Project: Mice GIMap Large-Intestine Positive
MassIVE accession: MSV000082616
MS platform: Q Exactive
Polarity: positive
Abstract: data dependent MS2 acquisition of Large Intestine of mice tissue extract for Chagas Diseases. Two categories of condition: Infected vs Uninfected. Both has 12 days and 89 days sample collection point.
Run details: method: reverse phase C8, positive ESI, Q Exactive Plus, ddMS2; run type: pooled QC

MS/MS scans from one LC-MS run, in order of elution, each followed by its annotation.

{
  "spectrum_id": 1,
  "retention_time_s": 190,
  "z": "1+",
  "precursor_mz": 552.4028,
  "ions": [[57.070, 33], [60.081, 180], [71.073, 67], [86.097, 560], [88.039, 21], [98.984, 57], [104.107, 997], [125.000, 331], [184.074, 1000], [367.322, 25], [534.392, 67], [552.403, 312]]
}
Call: LPC 20:0, C28H58NO7P, [M+H]+; lysophosphatidylcholine by its class-specific fragments.
Fragment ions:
552.403 precursor
534.392 C28H57NO6P+ (H2O lost)
184.074 C5H15NO4P+
125.000 C2H6O4P+
104.107 C5H14NO+
98.984 H4O4P+
86.097 C5H12N+
60.081 C3H10N+

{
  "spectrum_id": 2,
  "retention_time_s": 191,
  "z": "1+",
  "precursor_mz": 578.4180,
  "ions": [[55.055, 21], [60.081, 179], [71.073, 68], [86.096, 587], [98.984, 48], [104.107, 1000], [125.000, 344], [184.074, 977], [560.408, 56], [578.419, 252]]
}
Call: LPC 22:1, C30H60NO7P, [M+H]+; lysophosphatidylcholine by its class-specific fragments. The chain is known only by its carbons and double bonds.
Fragment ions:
578.419 precursor
560.408 C30H59NO6P+ (H2O lost)
184.074 C5H15NO4P+
125.000 C2H6O4P+
104.107 C5H14NO+
98.984 H4O4P+
86.096 C5H12N+
60.081 C3H10N+

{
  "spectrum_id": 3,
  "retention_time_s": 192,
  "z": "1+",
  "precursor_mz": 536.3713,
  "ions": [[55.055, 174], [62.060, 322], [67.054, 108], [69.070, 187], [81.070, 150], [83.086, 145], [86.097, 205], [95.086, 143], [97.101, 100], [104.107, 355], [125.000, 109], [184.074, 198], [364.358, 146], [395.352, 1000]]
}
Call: The ion is C27H55NO7P+. Likely class: Glycerophospholipids.
Fragment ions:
395.352 C25H47O3+
364.358 C24H46NO+
184.074 C5H15NO4P+
125.000 C2H6O4P+
104.107 C5H14NO+
97.101 C7H13+
95.086 C7H11+
86.097 C5H12N+
83.086 C6H11+
81.070 C6H9+
69.070 C5H9+
67.054 C5H7+
62.060 C2H8NO+
55.055 C4H7+

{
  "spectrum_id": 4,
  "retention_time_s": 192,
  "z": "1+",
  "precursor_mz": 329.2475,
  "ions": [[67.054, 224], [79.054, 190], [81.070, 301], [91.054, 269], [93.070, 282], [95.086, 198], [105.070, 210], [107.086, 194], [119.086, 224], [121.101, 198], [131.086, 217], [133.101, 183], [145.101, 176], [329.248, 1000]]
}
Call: The ion is C22H33O2+. Likely class: Fatty Acyls.
Fragment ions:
329.248 precursor
145.101 C11H13+
133.101 C10H13+
131.086 C10H11+
121.101 C9H13+
119.086 C9H11+
107.086 C8H11+
105.070 C8H9+
95.086 C7H11+
93.070 C7H9+
91.054 C7H7+
81.070 C6H9+
79.054 C6H7+
67.054 C5H7+

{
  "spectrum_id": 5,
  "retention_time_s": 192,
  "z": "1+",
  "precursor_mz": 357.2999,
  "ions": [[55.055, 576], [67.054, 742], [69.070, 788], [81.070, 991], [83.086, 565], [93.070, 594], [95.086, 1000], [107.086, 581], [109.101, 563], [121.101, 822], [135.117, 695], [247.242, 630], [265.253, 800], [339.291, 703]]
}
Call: Lipid MG 18:1 (C21H40O4, [M+H]+); chains and positions are not fixed.
Fragment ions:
339.291 C21H39O3+ (H2O lost)
265.253 C18H33O+ (C3H8O3 lost)
247.242 C18H31+
135.117 C10H15+
121.101 C9H13+
109.101 C8H13+
107.086 C8H11+
95.086 C7H11+
93.070 C7H9+
83.086 C6H11+
81.070 C6H9+
69.070 C5H9+
67.054 C5H7+
55.055 C4H7+

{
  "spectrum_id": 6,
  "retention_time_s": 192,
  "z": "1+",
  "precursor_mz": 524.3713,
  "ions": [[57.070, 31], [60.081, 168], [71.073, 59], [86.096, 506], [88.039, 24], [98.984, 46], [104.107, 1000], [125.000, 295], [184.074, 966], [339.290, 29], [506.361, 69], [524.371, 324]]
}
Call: Fragments are those of a lysophosphatidylcholine. Mass fits LPC 18:0, C26H54NO7P, as [M+H]+.
Fragment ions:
524.371 precursor
506.361 C26H53NO6P+ (H2O lost)
184.074 C5H15NO4P+
125.000 C2H6O4P+
104.107 C5H14NO+
98.984 H4O4P+
86.096 C5H12N+
60.081 C3H10N+

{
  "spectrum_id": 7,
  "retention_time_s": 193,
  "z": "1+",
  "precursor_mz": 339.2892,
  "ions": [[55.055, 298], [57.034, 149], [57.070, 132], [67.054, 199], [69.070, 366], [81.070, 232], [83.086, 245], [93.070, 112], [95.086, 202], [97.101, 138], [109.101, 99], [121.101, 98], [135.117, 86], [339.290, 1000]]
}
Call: The ion is C21H39O3+. Likely class: Glycerolipids.
Fragment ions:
339.290 precursor
135.117 C10H15+
121.101 C9H13+
109.101 C8H13+
97.101 C7H13+
95.086 C7H11+
93.070 C7H9+
83.086 C6H11+
81.070 C6H9+
69.070 C5H9+
67.054 C5H7+
57.070 C4H9+
57.034 C3H5O+
55.055 C4H7+

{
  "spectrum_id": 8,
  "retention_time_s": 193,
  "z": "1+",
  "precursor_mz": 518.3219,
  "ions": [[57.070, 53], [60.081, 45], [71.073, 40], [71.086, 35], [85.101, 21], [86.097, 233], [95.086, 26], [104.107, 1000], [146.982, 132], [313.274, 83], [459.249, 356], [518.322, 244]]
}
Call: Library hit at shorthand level: LPC 16:0 | C24H50NO7P | [M+Na]+. The spectrum gives chain length, not branching or attachment site. Belongs to lysophosphatidylcholine.
Fragment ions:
518.322 precursor
459.249 C21H41NaO7P+ (C3H9N lost)
313.274 C19H37O3+
146.982 C2H5NaO4P+
104.107 C5H14NO+
95.086 C7H11+
86.097 C5H12N+
85.101 C6H13+
71.086 C5H11+
60.081 C3H10N+
57.070 C4H9+

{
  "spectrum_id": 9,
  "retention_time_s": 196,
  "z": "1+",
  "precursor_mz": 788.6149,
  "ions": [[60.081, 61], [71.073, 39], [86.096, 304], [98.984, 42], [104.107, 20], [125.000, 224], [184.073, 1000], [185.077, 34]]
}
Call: phosphatidylcholine; PC 36:1; C44H86NO8P; [M+H]+.
Fragment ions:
184.073 C5H15NO4P+
125.000 C2H6O4P+
98.984 H4O4P+
86.096 C5H12N+
60.081 C3H10N+

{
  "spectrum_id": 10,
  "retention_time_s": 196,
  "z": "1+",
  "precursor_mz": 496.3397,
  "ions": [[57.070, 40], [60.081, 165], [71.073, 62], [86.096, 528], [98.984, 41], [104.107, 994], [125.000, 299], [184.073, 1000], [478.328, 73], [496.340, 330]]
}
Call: Level 3: LPC 16:0 | C24H50NO7P | [M+H]+.
Fragment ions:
496.340 precursor
478.328 C24H49NO6P+ (H2O lost)
184.073 C5H15NO4P+
125.000 C2H6O4P+
104.107 C5H14NO+
98.984 H4O4P+
86.096 C5H12N+
60.081 C3H10N+

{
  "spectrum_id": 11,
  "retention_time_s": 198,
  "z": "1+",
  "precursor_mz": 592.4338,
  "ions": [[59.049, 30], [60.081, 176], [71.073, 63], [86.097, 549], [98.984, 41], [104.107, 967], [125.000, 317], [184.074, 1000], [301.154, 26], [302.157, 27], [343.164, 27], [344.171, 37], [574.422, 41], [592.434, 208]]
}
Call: lysophosphatidylcholine; LPC 23:1; C31H62NO7P; [M+H]+.
Fragment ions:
592.434 precursor
574.422 C31H61NO6P+ (H2O lost)
184.074 C5H15NO4P+
125.000 C2H6O4P+
104.107 C5H14NO+
98.984 H4O4P+
86.097 C5H12N+
60.081 C3H10N+

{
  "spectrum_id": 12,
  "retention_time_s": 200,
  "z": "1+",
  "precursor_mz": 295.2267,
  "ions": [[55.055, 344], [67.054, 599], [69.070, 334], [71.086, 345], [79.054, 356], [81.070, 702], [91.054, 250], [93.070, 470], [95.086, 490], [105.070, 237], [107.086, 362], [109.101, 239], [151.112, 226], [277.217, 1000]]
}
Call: The ion is C18H31O3+.
Fragment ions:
277.217 C18H29O2+ (H2O lost)
151.112 C10H15O+
109.101 C8H13+
107.086 C8H11+
105.070 C8H9+
95.086 C7H11+
93.070 C7H9+
91.054 C7H7+
81.070 C6H9+
79.054 C6H7+
71.086 C5H11+
69.070 C5H9+
67.054 C5H7+
55.055 C4H7+

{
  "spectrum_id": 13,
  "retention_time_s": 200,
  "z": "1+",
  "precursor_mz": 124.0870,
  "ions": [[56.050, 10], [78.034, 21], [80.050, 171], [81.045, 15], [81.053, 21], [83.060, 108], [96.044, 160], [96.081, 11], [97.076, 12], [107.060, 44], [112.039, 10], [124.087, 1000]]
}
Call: The ion is C6H10N3+.
Fragment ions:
124.087 precursor
107.060 C6H7N2+ (NH3 lost)
97.076 C5H9N2+ (HCN lost)
83.060 C4H7N2+ (C2H3N lost)
81.045 C4H5N2+ (C2H5N lost)
80.050 C5H6N+ (CH4N2 lost)
78.034 C5H4N+ (CH6N2 lost)
56.050 C3H6N+ (C3H4N2 lost)

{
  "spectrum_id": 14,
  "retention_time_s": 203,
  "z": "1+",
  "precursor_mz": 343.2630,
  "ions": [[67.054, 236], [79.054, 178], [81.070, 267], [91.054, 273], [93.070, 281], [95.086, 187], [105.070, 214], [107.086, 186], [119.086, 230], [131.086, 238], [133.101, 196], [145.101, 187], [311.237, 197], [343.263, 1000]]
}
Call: The ion is C23H35O2+. Likely class: Fatty Acyls.
Fragment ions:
343.263 precursor
311.237 C22H31O+ (CH4O lost)
145.101 C11H13+
133.101 C10H13+
131.086 C10H11+
119.086 C9H11+
107.086 C8H11+
105.070 C8H9+
95.086 C7H11+
93.070 C7H9+
91.054 C7H7+
81.070 C6H9+
79.054 C6H7+
67.054 C5H7+

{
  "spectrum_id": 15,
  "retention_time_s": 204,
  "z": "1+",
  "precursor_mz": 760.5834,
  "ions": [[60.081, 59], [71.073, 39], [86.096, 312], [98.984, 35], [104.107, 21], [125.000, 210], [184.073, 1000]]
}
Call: [M+H]+ of PC 34:1, C42H82NO8P (rule-based lipid annotation).
Fragment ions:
184.073 C5H15NO4P+
125.000 C2H6O4P+
86.096 C5H12N+
60.081 C3H10N+

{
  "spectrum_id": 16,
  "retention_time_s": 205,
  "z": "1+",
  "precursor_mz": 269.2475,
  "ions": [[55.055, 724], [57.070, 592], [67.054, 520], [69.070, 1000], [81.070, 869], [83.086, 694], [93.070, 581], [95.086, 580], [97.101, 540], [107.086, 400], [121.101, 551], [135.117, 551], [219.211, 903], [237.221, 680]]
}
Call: The ion is C17H33O2+. Likely class: Fatty Acyls.
Fragment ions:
237.221 C16H29O+ (CH4O lost)
219.211 C16H27+ (CH6O2 lost)
135.117 C10H15+
121.101 C9H13+
107.086 C8H11+
97.101 C7H13+
95.086 C7H11+
93.070 C7H9+
83.086 C6H11+
81.070 C6H9+
69.070 C5H9+
67.054 C5H7+
57.070 C4H9+
55.055 C4H7+
Possible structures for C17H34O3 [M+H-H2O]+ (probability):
methyl 7-hydroxyhexadecanoate, CCCCCCCCCC(O)CCCCCC(=O)OC: 7%
methyl 10-hydroxyhexadecanoate, CCCCCCC(O)CCCCCCCCC(=O)OC: 7%
methyl 8-hydroxyhexadecanoate, CCCCCCCCC(O)CCCCCCC(=O)OC: 6%
methyl 6-hydroxyhexadecanoate, CCCCCCCCCCC(O)CCCCC(=O)OC: 5%
methyl 9-hydroxyhexadecanoate, CCCCCCCC(O)CCCCCCCC(=O)OC: 3%
something else: 72%

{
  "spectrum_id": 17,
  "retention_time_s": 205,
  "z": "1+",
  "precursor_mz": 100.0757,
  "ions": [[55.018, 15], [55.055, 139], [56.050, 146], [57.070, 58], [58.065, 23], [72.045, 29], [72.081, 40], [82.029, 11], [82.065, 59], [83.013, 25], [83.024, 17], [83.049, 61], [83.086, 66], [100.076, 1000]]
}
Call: The ion is C5H10NO+.
Fragment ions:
100.076 precursor
83.049 C5H7O+ (NH3 lost)
82.065 C5H8N+ (H2O lost)
72.081 C4H10N+ (CO lost)
72.045 C3H6NO+ (C2H4 lost)
58.065 C3H8N+ (C2H2O lost)
57.070 C4H9+ (HNCO lost)
56.050 C3H6N+ (C2H4O lost)
55.055 C4H7+ (CH3NO lost)
55.018 C3H3O+ (C2H7N lost)

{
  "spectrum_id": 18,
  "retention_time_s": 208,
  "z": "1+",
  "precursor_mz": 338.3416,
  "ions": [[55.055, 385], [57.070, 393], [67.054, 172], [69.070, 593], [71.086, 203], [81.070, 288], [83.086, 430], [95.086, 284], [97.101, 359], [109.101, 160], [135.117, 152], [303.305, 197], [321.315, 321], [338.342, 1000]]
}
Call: FA 22:1 amide, C22H43NO, [M+H]+ (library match). (fatty acid amide).
Fragment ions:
338.342 precursor
321.315 C22H41O+ (NH3 lost)
303.305 C22H39+ (H2O + NH3 lost)
135.117 C10H15+
109.101 C8H13+
97.101 C7H13+
95.086 C7H11+
83.086 C6H11+
81.070 C6H9+
71.086 C5H11+
69.070 C5H9+
67.054 C5H7+
57.070 C4H9+
55.055 C4H7+

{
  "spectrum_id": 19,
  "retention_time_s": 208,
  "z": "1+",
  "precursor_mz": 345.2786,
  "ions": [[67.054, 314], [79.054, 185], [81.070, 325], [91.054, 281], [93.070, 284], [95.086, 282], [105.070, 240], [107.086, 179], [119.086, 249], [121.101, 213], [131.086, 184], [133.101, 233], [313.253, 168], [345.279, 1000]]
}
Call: The ion is C23H37O2+.
Fragment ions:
345.279 precursor
313.253 C22H33O+ (CH4O lost)
133.101 C10H13+
131.086 C10H11+
121.101 C9H13+
119.086 C9H11+
107.086 C8H11+
105.070 C8H9+
95.086 C7H11+
93.070 C7H9+
91.054 C7H7+
81.070 C6H9+
79.054 C6H7+
67.054 C5H7+

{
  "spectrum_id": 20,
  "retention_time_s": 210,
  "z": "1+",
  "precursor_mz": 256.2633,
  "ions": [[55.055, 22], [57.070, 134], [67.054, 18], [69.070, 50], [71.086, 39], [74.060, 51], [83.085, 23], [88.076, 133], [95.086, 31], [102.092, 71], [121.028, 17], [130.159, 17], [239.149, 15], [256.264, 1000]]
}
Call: [M+H]+ of C16H33NO. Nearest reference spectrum Palmitamide, CCCCCCCCCCCCCCCC(N)=O; the fit is partial, so an isomer is as likely. Shorthand FA 16:0 amide. Chain, branch and double-bond positions are not determined. Compound class: Fatty Acyls.
Fragment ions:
256.264 precursor
102.092 C5H12NO+
95.086 C7H11+
88.076 C4H10NO+
83.085 C6H11+
74.060 C3H8NO+
71.086 C5H11+
69.070 C5H9+
67.054 C5H7+
57.070 C4H9+
55.055 C4H7+

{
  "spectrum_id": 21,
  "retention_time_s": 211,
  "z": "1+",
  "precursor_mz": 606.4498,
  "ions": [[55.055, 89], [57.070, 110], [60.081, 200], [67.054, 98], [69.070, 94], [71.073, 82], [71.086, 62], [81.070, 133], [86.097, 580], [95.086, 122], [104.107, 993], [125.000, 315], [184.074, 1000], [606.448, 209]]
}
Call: Level 3: LPC 24:1 | C32H64NO7P | [M+H]+.
Fragment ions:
606.448 precursor
184.074 C5H15NO4P+
125.000 C2H6O4P+
104.107 C5H14NO+
95.086 C7H11+
86.097 C5H12N+
81.070 C6H9+
71.086 C5H11+
69.070 C5H9+
67.054 C5H7+
60.081 C3H10N+
57.070 C4H9+
55.055 C4H7+

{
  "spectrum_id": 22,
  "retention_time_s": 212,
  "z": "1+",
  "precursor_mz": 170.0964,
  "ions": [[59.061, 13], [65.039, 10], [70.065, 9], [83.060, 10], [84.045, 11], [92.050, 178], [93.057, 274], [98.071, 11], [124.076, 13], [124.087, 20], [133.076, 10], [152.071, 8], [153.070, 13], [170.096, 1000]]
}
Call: The ion is C12H12N+. Likely class: Benzene and substituted derivatives.
Fragment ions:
170.096 precursor
153.070 C12H9+ (NH3 lost)
93.057 C6H7N+•
92.050 C6H6N+ (C6H6 lost)

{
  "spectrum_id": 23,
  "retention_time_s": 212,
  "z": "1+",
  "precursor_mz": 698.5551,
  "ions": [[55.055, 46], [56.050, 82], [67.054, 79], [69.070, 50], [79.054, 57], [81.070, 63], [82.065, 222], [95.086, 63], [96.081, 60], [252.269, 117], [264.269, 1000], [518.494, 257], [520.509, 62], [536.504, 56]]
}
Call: Head-group and chain ions give hexosylceramide: HexCer 18:1;O2/16:1, C40H75NO8, [M+H]+.
Fragment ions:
536.504 C34H66NO3+
520.509 C34H66NO2+
518.494 C34H64NO2+
264.269 C18H34N+
252.269 C17H34N+
96.081 C6H10N+
95.086 C7H11+
82.065 C5H8N+
81.070 C6H9+
79.054 C6H7+
69.070 C5H9+
67.054 C5H7+
56.050 C3H6N+
55.055 C4H7+

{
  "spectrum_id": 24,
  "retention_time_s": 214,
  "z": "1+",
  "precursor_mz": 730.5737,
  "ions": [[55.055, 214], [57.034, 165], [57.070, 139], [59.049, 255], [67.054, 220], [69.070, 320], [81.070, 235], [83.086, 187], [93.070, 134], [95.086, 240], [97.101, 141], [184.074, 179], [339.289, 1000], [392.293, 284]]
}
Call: The ion is C41H81NO7P+. Likely class: Glycerophospholipids.
Fragment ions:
392.293 C20H43NO4P+
339.289 C21H39O3+
184.074 C5H15NO4P+
97.101 C7H13+
95.086 C7H11+
93.070 C7H9+
83.086 C6H11+
81.070 C6H9+
69.070 C5H9+
67.054 C5H7+
59.049 C3H7O+
57.070 C4H9+
57.034 C3H5O+
55.055 C4H7+

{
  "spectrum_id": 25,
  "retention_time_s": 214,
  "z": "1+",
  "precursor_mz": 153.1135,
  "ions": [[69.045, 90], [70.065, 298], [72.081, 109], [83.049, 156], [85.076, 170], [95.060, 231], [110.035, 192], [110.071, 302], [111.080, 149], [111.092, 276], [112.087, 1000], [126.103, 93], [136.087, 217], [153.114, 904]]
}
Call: The ion is C7H13N4+.
Fragment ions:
153.114 precursor
136.087 C7H10N3+ (NH3 lost)
126.103 C6H12N3+ (HCN lost)
112.087 C5H10N3+ (C2H3N lost)
111.092 C6H11N2+ (CH2N2 lost)
110.071 C5H8N3+ (C2H5N lost)
95.060 C5H7N2+ (C2H6N2 lost)
85.076 C4H9N2+ (C3H4N2 lost)
72.081 C4H10N+ (C3H3N3 lost)
70.065 C4H8N+ (C3H5N3 lost)
69.045 C3H5N2+ (C4H8N2 lost)

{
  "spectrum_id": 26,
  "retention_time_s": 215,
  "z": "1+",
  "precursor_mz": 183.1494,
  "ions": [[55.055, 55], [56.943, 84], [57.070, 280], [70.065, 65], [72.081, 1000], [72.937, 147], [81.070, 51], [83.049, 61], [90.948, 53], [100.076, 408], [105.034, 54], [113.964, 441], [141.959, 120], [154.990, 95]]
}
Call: The ion is C10H19N2O+.
Fragment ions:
100.076 C5H10NO+ (C5H9N lost)
83.049 C5H7O+
81.070 C6H9+
72.081 C4H10N+
70.065 C4H8N+
57.070 C4H9+
55.055 C4H7+

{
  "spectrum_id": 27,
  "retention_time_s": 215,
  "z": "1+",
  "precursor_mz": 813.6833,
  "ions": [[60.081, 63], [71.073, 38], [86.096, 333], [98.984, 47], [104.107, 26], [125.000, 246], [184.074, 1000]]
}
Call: Fragments are those of a sphingomyelin. Mass fits SM 42:2;O2, C47H93N2O6P, as [M+H]+. Sum composition; the individual chains are not resolved.
Fragment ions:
184.074 C5H15NO4P+
125.000 C2H6O4P+
98.984 H4O4P+
86.096 C5H12N+
60.081 C3H10N+

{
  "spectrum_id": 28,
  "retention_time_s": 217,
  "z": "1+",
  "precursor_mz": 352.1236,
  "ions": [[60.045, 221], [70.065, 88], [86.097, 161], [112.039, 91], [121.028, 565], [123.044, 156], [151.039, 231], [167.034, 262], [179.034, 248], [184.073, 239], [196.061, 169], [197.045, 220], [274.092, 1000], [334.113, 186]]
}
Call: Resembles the [M+H]+ spectrum of Aceneuramic acid (CC(=O)NC(C(O)CC(=O)C(=O)O)C(O)C(O)C(O)CO, m/z 310.1133); the precursor differs by +C2H2O. (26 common, 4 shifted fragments) So [M+H]+ of C13H21NO10. The formula is firmer than the structure.
Fragment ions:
334.113 C13H20NO9+ (H2O lost)
274.092 C11H16NO7+ (C2H6O3 lost)
179.034 C9H7O4+
167.034 C8H7O4+
151.039 C8H7O3+
123.044 C7H7O2+
121.028 C7H5O2+
112.039 C5H6NO2+
60.045 C2H6NO+

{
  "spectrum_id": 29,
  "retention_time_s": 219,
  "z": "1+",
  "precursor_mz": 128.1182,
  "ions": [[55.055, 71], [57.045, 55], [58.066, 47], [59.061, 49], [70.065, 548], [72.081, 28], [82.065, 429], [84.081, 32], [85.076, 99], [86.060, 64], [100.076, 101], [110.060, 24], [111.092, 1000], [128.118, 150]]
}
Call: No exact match. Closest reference: 2-(Piperazin-1-yl)ethanamine, NCCN1CCNCC1 ([M+H]+ 130.1339), shifted by -2.0157 (-H2). 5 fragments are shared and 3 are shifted. So [M+H]+ of C6H13N3. The scaffold is a hypothesis.
Fragment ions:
128.118 precursor
111.092 C6H11N2+ (NH3 lost)
85.076 C4H9N2+ (C2H5N lost)
84.081 C5H10N+ (CH4N2 lost)
82.065 C5H8N+ (CH6N2 lost)
72.081 C4H10N+ (C2H4N2 lost)
70.065 C4H8N+ (C2H6N2 lost)
58.066 C3H8N+ (C3H6N2 lost)

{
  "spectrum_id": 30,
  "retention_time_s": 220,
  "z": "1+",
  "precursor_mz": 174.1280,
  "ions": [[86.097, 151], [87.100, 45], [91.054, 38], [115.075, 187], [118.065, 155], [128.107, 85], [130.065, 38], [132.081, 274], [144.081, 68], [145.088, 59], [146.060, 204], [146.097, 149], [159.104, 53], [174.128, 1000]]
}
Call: The ion is C12H16N+.
Fragment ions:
174.128 precursor
159.104 C11H13N+•
146.097 C10H12N+ (C2H4 lost)
145.088 C10H11N+•
144.081 C10H10N+ (C2H6 lost)
132.081 C9H10N+ (C3H6 lost)
130.065 C9H8N+ (C3H8 lost)
118.065 C8H8N+ (C4H8 lost)
91.054 C7H7+ (C5H9N lost)
86.097 C5H12N+ (C7H4 lost)

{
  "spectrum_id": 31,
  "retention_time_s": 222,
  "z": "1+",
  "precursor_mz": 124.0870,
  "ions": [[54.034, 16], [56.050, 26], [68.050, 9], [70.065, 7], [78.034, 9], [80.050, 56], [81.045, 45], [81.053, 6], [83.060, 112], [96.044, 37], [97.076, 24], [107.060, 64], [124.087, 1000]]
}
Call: The ion is C6H10N3+.
Fragment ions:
124.087 precursor
107.060 C6H7N2+ (NH3 lost)
97.076 C5H9N2+ (HCN lost)
83.060 C4H7N2+ (C2H3N lost)
81.045 C4H5N2+ (C2H5N lost)
80.050 C5H6N+ (CH4N2 lost)
78.034 C5H4N+ (CH6N2 lost)
70.065 C4H8N+ (C2H2N2 lost)
68.050 C4H6N+ (C2H4N2 lost)
56.050 C3H6N+ (C3H4N2 lost)
54.034 C3H4N+ (C3H6N2 lost)

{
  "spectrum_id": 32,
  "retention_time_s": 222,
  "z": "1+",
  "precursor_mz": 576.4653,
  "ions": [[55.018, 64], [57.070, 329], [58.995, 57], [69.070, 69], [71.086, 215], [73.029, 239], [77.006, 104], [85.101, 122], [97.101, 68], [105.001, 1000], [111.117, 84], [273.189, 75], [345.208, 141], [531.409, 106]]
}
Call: Ion C32H66NO5S+, likely [M+NH4]+ of C32H62O5S; structure open. Likely class: Carboxylic acids and derivatives.
Fragment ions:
531.409 C30H59O5S+ (C2H7N lost)
273.189 C15H29O2S+
111.117 C8H15+
105.001 C3H5O2S+
97.101 C7H13+
85.101 C6H13+
77.006 C2H5OS+
73.029 C3H5O2+
71.086 C5H11+
69.070 C5H9+
58.995 C2H3S+
57.070 C4H9+
55.018 C3H3O+
Possible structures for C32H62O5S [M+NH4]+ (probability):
CCCCCCCCCCCCCCOC(=O)CCS(=O)CCC(=O)OCCCCCCCCCCCC (in silico): 20%
something else: 80%

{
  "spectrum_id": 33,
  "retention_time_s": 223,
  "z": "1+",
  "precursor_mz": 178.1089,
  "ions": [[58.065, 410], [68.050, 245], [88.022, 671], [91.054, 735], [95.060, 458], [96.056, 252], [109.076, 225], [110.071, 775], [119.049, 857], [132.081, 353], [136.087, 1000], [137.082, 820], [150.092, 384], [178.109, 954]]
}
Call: The ion is C8H12N5+.
Fragment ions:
178.109 precursor
137.082 C6H9N4+ (C2H3N lost)
136.087 C7H10N3+ (CH2N2 lost)
110.071 C5H8N3+ (C3H4N2 lost)
109.076 C6H9N2+ (C2H3N3 lost)
96.056 C4H6N3+ (C4H6N2 lost)
95.060 C5H7N2+ (C3H5N3 lost)
68.050 C4H6N+
58.065 C3H8N+
